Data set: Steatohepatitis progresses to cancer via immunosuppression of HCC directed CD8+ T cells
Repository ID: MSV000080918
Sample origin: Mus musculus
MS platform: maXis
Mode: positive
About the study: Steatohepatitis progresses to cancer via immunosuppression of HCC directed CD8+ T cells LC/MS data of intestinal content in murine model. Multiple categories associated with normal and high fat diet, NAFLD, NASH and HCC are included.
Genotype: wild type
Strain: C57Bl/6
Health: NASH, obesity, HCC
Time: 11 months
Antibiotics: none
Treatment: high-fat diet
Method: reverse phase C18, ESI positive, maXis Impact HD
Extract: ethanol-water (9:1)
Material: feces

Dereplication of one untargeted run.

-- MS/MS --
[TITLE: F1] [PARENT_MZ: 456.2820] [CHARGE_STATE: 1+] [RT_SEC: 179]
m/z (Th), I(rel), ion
456.2823, 0.17, precursor
454.7426, 0.12, 
454.2409, 0.21, 
453.7388, 0.20, 
436.7136, 0.10, 
288.2038, 0.09, C12H26N5O3+
262.1159, 0.09, C8H16N5O5+
234.1253, 0.14, C12H16N3O2+
230.1597, 0.08, 
229.1552, 1.00, C11H21N2O3+
229.1183, 0.09, C10H17N2O4+
228.1360, 0.13, C10H18N3O3+
213.1227, 0.12, C8H15N5O2+•
201.1189, 0.10, 
200.1405, 0.22, C9H18N3O2+
186.1256, 0.10, 
175.1182, 0.11, 
136.0775, 0.10, 
120.0815, 0.20, C8H10N+
110.0729, 0.10, 
88.0392, 0.09, C3H6NO2+
86.0982, 0.36, 
Interpretation: Likely formula C21H37N5O6 ([M+H]+, ion C21H38N5O6+).

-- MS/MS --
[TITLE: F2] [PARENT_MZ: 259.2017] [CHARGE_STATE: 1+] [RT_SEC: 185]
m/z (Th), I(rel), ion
259.2026, 1.00, precursor
243.1224, 0.03, 
241.1552, 0.04, 
223.1394, 0.06, 
216.1398, 0.10, 
213.1555, 0.10, 
205.0714, 0.04, 
201.1080, 0.04, 
197.1259, 0.03, 
196.1360, 0.05, 
185.1613, 0.04, 
179.1779, 0.04, 
166.9808, 0.04, 
154.1199, 0.07, 
147.1211, 0.14, 
146.1184, 0.75, C7H16NO2+
143.9776, 0.04, 
142.1199, 0.03, 
136.0781, 0.03, 
120.0799, 0.03, 
86.0973, 0.78, C5H12N+
86.0630, 0.04, 
Interpretation: Likely formula C13H26N2O3 ([M+H]+, ion C13H27N2O3+). Class: Carboxylic acids and derivatives.
Ranked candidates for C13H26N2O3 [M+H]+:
CCC(C)C(NC(=O)C(N)CC(C)C)C(=O)OC (in silico) (10%)
Leu-leu-ome, COC(=O)C(CC(C)C)NC(=O)C(N)CC(C)C (7%)
methyl 2-(3-isopentylureido)-3-methylpentanoate, CCC(C)C(NC(=O)NCCC(C)C)C(=O)OC (6%)
other (77%)

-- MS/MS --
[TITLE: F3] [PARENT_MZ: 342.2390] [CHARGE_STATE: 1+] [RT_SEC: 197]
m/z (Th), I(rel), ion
342.2381, 0.62, precursor
340.1335, 0.11, 
335.7070, 0.16, 
335.2068, 0.15, 
323.1900, 0.09, 
296.1968, 0.11, C15H26N3O3+ (C2H6O lost)
274.1422, 0.11, 
269.1918, 0.09, 
269.1572, 0.12, 
230.1677, 0.16, C16H22O+•
229.1547, 1.00, C11H21N2O3+
211.1443, 0.17, C11H19N2O2+
183.1481, 0.21, 
183.1127, 0.21, C9H15N2O2+
170.0597, 0.09, 
168.1390, 0.15, C10H18NO+
160.1320, 0.10, 
157.1377, 0.14, 
132.1007, 0.20, 
120.0830, 0.21, 
116.0724, 0.15, 
86.0977, 0.46, C5H12N+
Interpretation: Likely formula C17H31N3O4 ([M+H]+, ion C17H32N3O4+).
Ranked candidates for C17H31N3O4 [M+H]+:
diprotin A, CCC(C)C(N)C(=O)N1CCCC1C(=O)NC(C(=O)O)C(C)CC (30%)
Leu-Pro-Ile, CCC(C)C(NC(=O)C1CCCN1C(=O)C(N)CC(C)C)C(=O)O (6%)
Ile-Pro-Leu, CCC(C)C(N)C(=O)N1CCCC1C(=O)NC(CC(C)C)C(=O)O (4%)
Ile-Leu-Pro, CCC(C)C(N)C(=O)NC(CC(C)C)C(=O)N1CCCC1C(=O)O (4%)
other (56%)

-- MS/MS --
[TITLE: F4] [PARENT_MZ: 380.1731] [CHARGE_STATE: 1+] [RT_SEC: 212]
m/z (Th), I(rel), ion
380.1754, 1.00, precursor
378.1871, 0.19, 
363.1739, 0.16, 
362.1640, 0.62, C17H21FN5O3+ (H2O lost)
318.1693, 0.14, C16H22N4O3+•
299.1131, 0.16, 
261.1738, 0.21, 
253.1879, 0.15, 
235.1113, 0.28, C15H13N3+•
233.1658, 0.12, C14H21N2O+
231.1635, 0.12, 
231.1185, 0.19, 
225.1516, 0.15, C11H18FN4+
183.0904, 0.17, C4H12FN4O3+
165.0778, 0.12, C7H9N4O+
132.1021, 0.15, C6H14NO2+
129.0985, 0.14, 
120.0825, 0.60, C5H11FNO+
120.0118, 0.57, 
109.1038, 0.17, 
86.0979, 0.18, 
84.0464, 0.12, 
Interpretation: Ion C17H23FN5O4+; neutral C17H22FN5O4, RDBE 9; structure open.

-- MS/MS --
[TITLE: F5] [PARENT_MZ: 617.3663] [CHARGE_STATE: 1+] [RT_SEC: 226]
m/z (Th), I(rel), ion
617.3701, 0.49, precursor
615.3633, 0.12, 
615.2878, 0.10, 
432.2663, 0.09, 
431.2654, 1.00, C23H35N4O4+
319.1857, 0.08, 
318.1833, 0.47, C17H24N3O3+
273.1611, 0.12, C16H21N2O2+
263.1400, 0.13, C14H19N2O3+
261.1597, 0.11, 
261.0896, 0.10, C14H9N6+
245.1287, 0.17, C14H17N2O2+
233.1644, 0.12, C12H19N5+•
229.1587, 0.10, C16H21O+
217.1354, 0.16, 
205.0991, 0.31, 
201.1255, 0.09, 
187.1096, 0.70, 
177.1021, 0.30, C10H13N2O+
136.0772, 0.10, C8H10NO+
120.0823, 0.32, 
86.0973, 0.24, C5H12N+
Interpretation: Likely formula C31H48N6O7 ([M+H]+, ion C31H49N6O7+). Class: Polypeptides.

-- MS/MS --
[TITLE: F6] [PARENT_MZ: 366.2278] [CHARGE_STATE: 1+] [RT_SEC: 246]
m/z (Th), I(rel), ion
366.2296, 0.10, precursor
364.2198, 0.12, 
364.1486, 0.11, 
358.2168, 0.11, 
350.2059, 0.12, 
332.1983, 0.15, C20H28O4+•
331.1912, 0.92, C20H27O4+ (H2O + NH3 lost)
313.1791, 0.27, 
312.1275, 0.10, 
285.1849, 0.25, C19H25O2+ (CH7NO3 lost)
268.1763, 0.11, 
267.1752, 1.00, C19H23O+ (CH9NO4 lost)
229.0989, 0.11, 
211.1101, 0.60, 
187.1067, 0.10, 
183.1207, 0.10, 
173.0793, 0.11, 
157.1002, 0.13, 
153.0662, 0.10, 
145.0991, 0.10, 
137.0967, 0.13, C9H13O+
95.0867, 0.14, C7H11+
Interpretation: Composition C20H32NO5+; not identified further. Class: Prenol lipids.

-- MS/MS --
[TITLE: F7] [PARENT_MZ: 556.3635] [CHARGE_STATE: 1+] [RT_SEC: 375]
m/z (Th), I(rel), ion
556.3643, 0.39, precursor
539.3602, 0.09, 
538.3555, 0.50, C33H48NO5+ (H2O lost)
522.3420, 0.07, 
521.3399, 0.24, 
520.3407, 0.66, 
504.3328, 0.09, C29H46NO6+ (C4H4 lost)
503.3332, 0.58, 
502.3343, 1.00, C33H44NO3+ (3 H2O lost)
431.2502, 0.09, 
338.2456, 0.08, 
337.2542, 0.52, C24H33O+
319.2426, 0.18, C24H31+
265.1901, 0.08, 
227.1462, 0.10, 
211.1488, 0.07, C16H19+
201.1618, 0.08, 
199.1495, 0.10, C15H19+
166.0869, 0.64, C9H12NO2+
145.1006, 0.09, 
133.1000, 0.07, 
120.0813, 0.20, C8H10N+
Interpretation: [M+H]+ of C33H49NO6: Phe-CA, CC(CCC(=O)NC(Cc1ccccc1)C(=O)O)C1CCC2C3C(O)CC4CC(O)CCC4(C)C3CC(O)C12C, or an isomer much like it. Class: Steroids and steroid derivatives.
Ranked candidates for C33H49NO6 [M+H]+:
Phe-CA, CC(CCC(=O)NC(Cc1ccccc1)C(=O)O)C1CCC2C3C(O)CC4CC(O)CCC4(C)C3CC(O)C12C (42%)
other (58%)

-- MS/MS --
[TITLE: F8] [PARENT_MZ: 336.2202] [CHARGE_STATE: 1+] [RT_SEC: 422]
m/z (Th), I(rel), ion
336.2191, 0.21, precursor
325.6509, 0.07, 
317.2109, 0.07, 
300.1312, 0.07, 
293.9138, 0.08, 
287.0475, 0.07, 
285.2137, 0.07, 
273.0546, 0.06, 
239.0965, 0.07, 
234.1528, 0.07, C11H24NO2S+
228.0614, 0.06, 
223.9461, 0.07, 
219.0553, 0.09, 
212.2160, 0.08, 
211.2048, 0.10, 
191.1078, 0.07, 
147.1261, 0.07, 
137.0971, 0.07, C9H13O+
126.0226, 1.00, C2H8NO3S+
119.0849, 0.07, 
109.1007, 0.07, C8H13+
108.0122, 0.09, C2H6NO2S+
Interpretation: Likely formula C16H33NO4S ([M+H]+, ion C16H34NO4S+). Class: Fatty Acyls.
Ranked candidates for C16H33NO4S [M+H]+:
N-tetradecanoyl-taurine, CCCCCCCCCCCCCC(=O)NCCS(=O)(=O)O (43%)
other (57%)

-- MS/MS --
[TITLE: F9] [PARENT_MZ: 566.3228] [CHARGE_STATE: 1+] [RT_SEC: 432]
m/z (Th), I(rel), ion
566.3227, 0.36, precursor
563.8135, 0.03, 
563.3179, 0.05, 
508.2545, 0.02, 
507.2477, 0.08, 
383.2558, 0.02, 
361.2760, 0.03, 
185.0791, 0.07, 
184.0736, 1.00, 
146.9816, 0.10, C2H5NaO4P+
125.0014, 0.06, 
86.0973, 0.05, C5H12N+
Interpretation: Composition C28H50NNaO7P+; not identified further. Class: Glycerophospholipids.

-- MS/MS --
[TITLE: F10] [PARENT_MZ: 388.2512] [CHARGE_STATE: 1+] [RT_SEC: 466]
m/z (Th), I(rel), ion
388.2515, 0.57, precursor
263.2371, 0.21, C18H31O+
245.2265, 0.05, C18H29+
208.0629, 0.02, 
189.1584, 0.02, 
163.1458, 0.02, 
137.1326, 0.02, C10H17+
136.9317, 0.02, 
133.1003, 0.02, 
128.0201, 0.10, 
126.0223, 1.00, C2H8NO3S+
123.1157, 0.05, 
109.1005, 0.05, 
95.0875, 0.03, 
Interpretation: FA 18:2 amide of taurine, C20H37NO4S, [M+H]+ (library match). (N-acyl amide)

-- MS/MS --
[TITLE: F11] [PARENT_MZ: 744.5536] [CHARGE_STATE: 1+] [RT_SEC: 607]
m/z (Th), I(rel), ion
744.5558, 0.36, precursor
742.5446, 0.06, 
742.1044, 0.02, 
647.4756, 0.03, 
602.5176, 0.03, 
601.5242, 0.03, 
570.3665, 0.02, 
478.3248, 0.02, 
376.2821, 0.02, 
350.8366, 0.02, 
282.1918, 0.02, 
271.1221, 0.03, 
185.0758, 0.09, 
184.0738, 1.00, C5H15NO4P+
124.9996, 0.03, 
Interpretation: Composition C41H79NO8P+; not identified further.

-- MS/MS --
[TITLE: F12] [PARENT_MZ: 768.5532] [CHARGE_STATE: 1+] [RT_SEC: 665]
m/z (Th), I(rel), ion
768.5588, 0.40, precursor
766.5746, 0.15, 
765.5732, 0.12, 
764.5857, 0.09, 
754.4326, 0.06, 
752.6456, 0.09, 
732.5628, 0.07, 
630.5729, 0.06, 
628.5430, 0.18, C37H75NO4P+
627.5363, 0.35, C41H71O4+
611.4897, 0.05, 
527.4134, 0.05, C34H55O4+
481.2910, 0.06, 
329.8389, 0.05, 
265.2614, 0.09, 
239.2348, 0.07, 
186.0844, 0.06, 
184.0735, 1.00, C5H15NO4P+
163.1463, 0.06, 
146.9824, 0.06, 
124.9964, 0.08, 
123.1182, 0.13, C9H15+
Interpretation: Composition C43H79NO8P+; not identified further. Class: Glycerophospholipids.
